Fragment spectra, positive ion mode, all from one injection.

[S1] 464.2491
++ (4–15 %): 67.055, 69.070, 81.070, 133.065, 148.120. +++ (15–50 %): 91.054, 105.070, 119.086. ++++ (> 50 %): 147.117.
C21H38NO10+; most likely C21H34O10 as [M+NH4]+. No structure assigned. Likely class: Carboxylic acids and derivatives. Estimated probability 0.95. Elutes at 311 s.

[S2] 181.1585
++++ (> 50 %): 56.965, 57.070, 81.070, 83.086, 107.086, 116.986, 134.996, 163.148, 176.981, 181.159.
Ion formula C12H21O+; adduct and structure open. Estimated probability 1.00. Elutes at 311 s.

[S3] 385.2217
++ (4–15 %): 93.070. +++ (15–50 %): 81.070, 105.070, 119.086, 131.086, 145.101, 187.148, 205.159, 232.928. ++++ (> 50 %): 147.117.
C20H33O7+; most likely C20H32O7 as [M+H]+. No structure assigned. Estimated probability 0.92. Elutes at 314 s.

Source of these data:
Organism: Homo sapiens
Instrument: Q Exactive
Study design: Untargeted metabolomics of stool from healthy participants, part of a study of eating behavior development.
Run details: method: C18 RP-UHPLC, Q Exactive, positive mode; extract: ethanol-water (9:1); clinical group: healthy; material: stool
Title: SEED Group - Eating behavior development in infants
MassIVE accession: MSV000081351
